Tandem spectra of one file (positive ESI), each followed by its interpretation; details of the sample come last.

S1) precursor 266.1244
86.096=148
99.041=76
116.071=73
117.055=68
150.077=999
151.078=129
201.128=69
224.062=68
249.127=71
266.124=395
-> Composition C11H16N5O3+; not identified further. Confidence 0.97. Elutes at 1.6 min.
Ranked candidates for C11H15N5O3 [M+H]+: N6-Methyl-deoxyadenosine, CNc1ncnc2c1ncn2C1CC(O)C(CO)O1 14% | 2-(hydroxymethyl)-5-(6-imino-1-methylpurin-9-yl)oxolan-3-ol, Cn1cnc2c(ncn2C2CC(O)C(CO)O2)c1=N 5% | 2-(hydroxymethyl)-5-(6-imino-3-methylpurin-9-yl)oxolan-3-ol, Cn1cnc(=N)c2ncn(C3CC(O)C(CO)O3)c21 4% | other 77%
Fragment ions: m/z 86.096 C5H12N+ | m/z 116.071 C5H10NO2+ | m/z 117.055 C5H9O3+ | m/z 150.077 C6H8N5+ | m/z 266.124 precursor

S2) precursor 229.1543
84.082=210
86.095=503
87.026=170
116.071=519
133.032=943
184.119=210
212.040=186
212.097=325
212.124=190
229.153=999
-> No confident match or formula. Elutes at 1.7 min.

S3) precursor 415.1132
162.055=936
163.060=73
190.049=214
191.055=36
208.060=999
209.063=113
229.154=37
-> Composition C20H19N2O8+; not identified further. Confidence 0.98. Elutes at 2.0 min.
Fragment ions: m/z 162.055 C9H8NO2+ | m/z 190.049 C10H8NO3+ | m/z 208.060 C10H10NO4+

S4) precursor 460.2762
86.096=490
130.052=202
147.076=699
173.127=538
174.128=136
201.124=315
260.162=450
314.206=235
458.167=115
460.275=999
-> C20H38N5O7+; most likely C20H37N5O7 as [M+H]+. No structure assigned. Confidence 0.92. Elutes at 2.3 min.
Fragment ions: m/z 86.096 C5H12N+ | m/z 130.052 C8H6N2+• | m/z 147.076 C5H11N2O3+ | m/z 460.275 precursor

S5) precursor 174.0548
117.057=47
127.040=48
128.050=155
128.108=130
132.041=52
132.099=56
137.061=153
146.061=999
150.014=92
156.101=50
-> C10H8NO2+; most likely C10H7NO2 as [M+H]+. No structure assigned. Confidence 0.98. Elutes at 2.4 min.
Fragment ions: m/z 128.050 C9H6N+ | m/z 146.061 C9H8NO+

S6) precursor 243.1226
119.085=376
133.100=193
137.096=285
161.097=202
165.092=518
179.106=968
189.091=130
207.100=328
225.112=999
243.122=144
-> C12H19O5+; most likely C12H18O5 as [M+H]+. No structure assigned. Confidence 0.99. Elutes at 2.6 min.
Ranked candidates for C12H18O5 [M+H]+: O=C(O)CCC12CCCCC1(O)OC(=O)CC2 10% | O=C(O)CCC1(CCC(=O)O)CCCCC1=O 9% | O=C(O)CCCCC1C(=O)CCC1CC(=O)O (in silico) 7% | CC1CCC(CC(=O)O)C(CCC(=O)O)C1=O 5% | 3-[3-(2-carboxyethyl)-2-oxocyclohexyl]propanoic acid, O=C(O)CCC1CCCC(CCC(=O)O)C1=O 4% | other 65%
Fragment ions: m/z 119.085 C9H11+ | m/z 133.100 C10H13+ | m/z 137.096 C9H13O+ | m/z 161.097 C11H13O+ | m/z 165.092 C10H13O2+ | m/z 179.106 C11H15O2+ | m/z 189.091 C12H13O2+ | m/z 225.112 C12H17O4+ | m/z 243.122 precursor

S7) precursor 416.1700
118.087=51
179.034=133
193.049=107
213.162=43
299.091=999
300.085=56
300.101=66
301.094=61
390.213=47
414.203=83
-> Composition C22H26NO7+; not identified further. Confidence 0.90. Elutes at 3.1 min.
Fragment ions: m/z 118.087 C5H12NO2+ | m/z 179.034 C9H7O4+ | m/z 193.049 C10H9O4+ | m/z 299.091 C17H15O5+ | m/z 300.101 C20H14NO2+

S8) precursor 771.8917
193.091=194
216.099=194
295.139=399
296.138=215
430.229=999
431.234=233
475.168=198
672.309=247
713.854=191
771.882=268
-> Not annotated. Elutes at 3.1 min.

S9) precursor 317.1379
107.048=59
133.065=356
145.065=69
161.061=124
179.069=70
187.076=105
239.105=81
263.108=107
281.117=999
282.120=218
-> C18H21O5+; most likely C18H20O5 as [M+H]+. No structure assigned. Confidence 0.98. Elutes at 3.1 min.
Fragment ions: m/z 107.048 C7H7O+ | m/z 133.065 C9H9O+ | m/z 145.065 C10H9O+ | m/z 179.069 C10H11O3+ | m/z 187.076 C12H11O2+ | m/z 281.117 C18H17O3+

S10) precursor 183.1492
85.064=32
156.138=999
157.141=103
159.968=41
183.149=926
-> C10H19N2O+; most likely C10H18N2O as [M+H]+. No structure assigned. Confidence 0.97. Elutes at 3.4 min.
Fragment ions: m/z 156.138 C9H18NO+ | m/z 183.149 precursor

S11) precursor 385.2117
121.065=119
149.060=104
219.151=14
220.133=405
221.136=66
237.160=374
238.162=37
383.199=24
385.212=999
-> Composition C22H29N2O4+; not identified further. Confidence 0.99. Elutes at 3.5 min.
Fragment ions: m/z 121.065 C8H9O+ | m/z 149.060 C9H9O2+ | m/z 220.133 C13H18NO2+ | m/z 237.160 C13H21N2O2+ | m/z 385.212 precursor

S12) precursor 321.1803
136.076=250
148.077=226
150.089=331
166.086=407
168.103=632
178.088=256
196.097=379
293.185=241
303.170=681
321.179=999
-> C17H25N2O4+; most likely C17H24N2O4 as [M+H]+. No structure assigned. Confidence 0.94. Elutes at 3.7 min.
Fragment ions: m/z 136.076 C8H10NO+ | m/z 166.086 C9H12NO2+ | m/z 196.097 C10H14NO3+ | m/z 293.185 C16H25N2O3+ | m/z 303.170 C17H23N2O3+ | m/z 321.179 precursor

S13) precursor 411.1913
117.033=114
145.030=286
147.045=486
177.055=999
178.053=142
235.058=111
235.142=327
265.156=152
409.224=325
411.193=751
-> C23H27N2O5+; most likely C23H26N2O5 as [M+H]+. No structure assigned. Confidence 0.93. Elutes at 3.8 min.
Ranked candidates for C23H26N2O5 [M+H]+: COc1cc(C=CC(=O)NCCCCNC(=O)C=Cc2ccc(O)cc2)ccc1O 43% | Coumaroyl feruloylputrescine, COc1cc(C=CC(=O)N(CCCCN)C(=O)C=Cc2ccc(O)cc2)ccc1O 4% | other 53%
Fragment ions: m/z 117.033 C8H5O+ | m/z 147.045 C9H7O2+ | m/z 177.055 C10H9O3+ | m/z 411.193 precursor

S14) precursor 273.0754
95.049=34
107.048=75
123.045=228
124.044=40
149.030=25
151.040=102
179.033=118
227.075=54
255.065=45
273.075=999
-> Composition C15H13O5+; not identified further. Confidence 1.00. Elutes at 4.1 min.
Ranked candidates for C15H12O5 [M+H]+: BIDD:ER0071, O=C1c2c(O)cc(O)cc2OCC1c1ccc(O)cc1 25% | 6-Hydroxydihydrodaidzein, O=C1c2cc(O)c(O)cc2OCC1c1ccc(O)cc1 11% | 8-Hydroxydihydrodaidzein, O=C1c2ccc(O)c(O)c2OCC1c1ccc(O)cc1 4% | other 60%
Fragment ions: m/z 95.049 C6H7O+ | m/z 123.045 C7H7O2+ | m/z 179.033 C9H7O4+ | m/z 255.065 C15H11O4+ | m/z 273.075 precursor

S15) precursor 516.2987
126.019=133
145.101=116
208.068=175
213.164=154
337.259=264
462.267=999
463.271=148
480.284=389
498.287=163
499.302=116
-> Composition C26H46NO7S+; not identified further. Confidence 1.00. Elutes at 4.5 min.
Ranked candidates for C26H45NO7S [M+H]+: taurohyocholic acid, CC(CCC(=O)NCCS(=O)(=O)O)C1CCC2C3C(O)C(O)C4CC(O)CCC4(C)C3CCC12C 19% | CC(CCC(=O)NCCS(=O)(=O)O)C1CCC2C3(O)CCC4CC(O)CCC4(C)C3CC(O)C12C 6% | CC(CCC(=O)NCCS(=O)(=O)O)C1CCC2C3CC(O)C4CC(O)CCC4(C)C3CC(O)C12C 4% | other 71%
Fragment ions: m/z 126.019 C5H4NO3+ | m/z 145.101 C11H13+ | m/z 213.164 C16H21+ | m/z 337.259 C17H37O6+ | m/z 462.267 C26H40NO4S+ | m/z 498.287 C26H44NO6S+

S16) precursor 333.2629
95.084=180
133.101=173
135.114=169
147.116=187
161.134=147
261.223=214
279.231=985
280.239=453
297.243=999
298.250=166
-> C18H37O5+; most likely C18H36O5 as [M+H]+. No structure assigned. Confidence 0.94. Elutes at 4.8 min.
Fragment ions: m/z 133.101 C10H13+ | m/z 147.116 C11H15+ | m/z 279.231 C18H31O2+ | m/z 297.243 C18H33O3+

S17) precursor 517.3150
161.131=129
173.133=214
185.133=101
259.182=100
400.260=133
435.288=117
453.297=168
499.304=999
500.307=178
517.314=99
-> Composition C30H45O7+; not identified further. Confidence 0.98. Elutes at 5.2 min.
Fragment ions: m/z 185.133 C14H17+ | m/z 400.260 C25H36O4+• | m/z 435.288 C29H39O3+ | m/z 499.304 C30H43O6+ | m/z 517.314 precursor

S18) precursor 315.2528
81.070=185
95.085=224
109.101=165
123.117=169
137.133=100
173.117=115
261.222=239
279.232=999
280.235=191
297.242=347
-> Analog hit: FA 18:2;O | [M+H]+ | delta +18.0106 | +H2O. Ion formula C18H35O4+. The formula is firmer than the structure. Elutes at 6.1 min.
Fragment ions: m/z 81.070 C6H9+ | m/z 95.085 C7H11+ | m/z 109.101 C8H13+ | m/z 123.117 C9H15+ | m/z 137.133 C10H17+ | m/z 261.222 C18H29O+ | m/z 279.232 C18H31O2+ | m/z 297.242 C18H33O3+

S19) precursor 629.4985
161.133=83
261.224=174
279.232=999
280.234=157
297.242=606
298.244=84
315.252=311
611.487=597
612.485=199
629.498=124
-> Composition C36H69O8+; not identified further. Confidence 0.93. Elutes at 6.1 min.
Fragment ions: m/z 161.133 C12H17+ | m/z 279.232 C18H31O2+ | m/z 297.242 C18H33O3+ | m/z 315.252 C18H35O4+ | m/z 611.487 C36H67O7+ | m/z 629.498 precursor

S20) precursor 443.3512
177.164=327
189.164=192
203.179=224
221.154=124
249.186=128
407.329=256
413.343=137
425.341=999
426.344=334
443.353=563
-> Composition C29H47O3+; not identified further. Confidence 1.00. Elutes at 6.6 min.
Fragment ions: m/z 177.164 C13H21+ | m/z 189.164 C14H21+ | m/z 203.179 C15H23+ | m/z 221.154 C14H21O2+ | m/z 407.329 C29H43O+ | m/z 425.341 C29H45O2+ | m/z 443.353 precursor

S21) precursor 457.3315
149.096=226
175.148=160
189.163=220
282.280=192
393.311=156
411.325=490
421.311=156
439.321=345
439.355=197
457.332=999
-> Composition C29H45O4+; not identified further. Confidence 1.00. Elutes at 7.2 min.
Fragment ions: m/z 149.096 C10H13O+ | m/z 175.148 C13H19+ | m/z 189.163 C14H21+ | m/z 411.325 C28H43O2+ | m/z 421.311 C29H41O2+ | m/z 439.321 C29H43O3+ | m/z 457.332 precursor

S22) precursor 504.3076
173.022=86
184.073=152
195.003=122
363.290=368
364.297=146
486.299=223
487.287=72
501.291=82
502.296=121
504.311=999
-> Composition C25H47NO7P+; not identified further. Confidence 0.93. Elutes at 7.5 min.
Fragment ions: m/z 184.073 C5H15NO4P+ | m/z 363.290 C23H39O3+ | m/z 364.297 C19H43NO3P+ | m/z 486.299 C25H45NO6P+ | m/z 504.311 precursor

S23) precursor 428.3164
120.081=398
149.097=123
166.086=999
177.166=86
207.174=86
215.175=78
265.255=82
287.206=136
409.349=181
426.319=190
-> Composition C27H42NO3+; not identified further. Likely class: Carboxylic acids and derivatives. Confidence 0.92. Elutes at 9.8 min.
Fragment ions: m/z 120.081 C8H10N+ | m/z 149.097 C10H13O+ | m/z 166.086 C9H12NO2+ | m/z 207.174 C14H23O+

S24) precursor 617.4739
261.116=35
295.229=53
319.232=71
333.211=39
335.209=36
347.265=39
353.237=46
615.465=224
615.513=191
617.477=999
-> Unassigned. Elutes at 12.0 min.

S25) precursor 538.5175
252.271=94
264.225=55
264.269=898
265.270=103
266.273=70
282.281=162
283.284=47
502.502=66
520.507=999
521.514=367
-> C34H67NO3, seen as [M+H]+: Cer 18:1;O2/16:0. Elutes at 13.8 min.
Fragment ions: m/z 264.269 C18H34N+ | m/z 520.507 C34H66NO2+

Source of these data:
Species: Mus musculus
Mass spectrometer: maXis
Preparation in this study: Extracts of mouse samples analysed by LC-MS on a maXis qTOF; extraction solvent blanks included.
Study design: Mouse liver samples from models of steatohepatitis progressing to hepatocellular carcinoma (MUP-uPA diet model and STAM model) with different immune-deficient genotypes. Metabolomics compares genotypes against wild type.
Study: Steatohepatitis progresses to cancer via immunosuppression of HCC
Keywords: HCC, NAFLD, NASH
Repository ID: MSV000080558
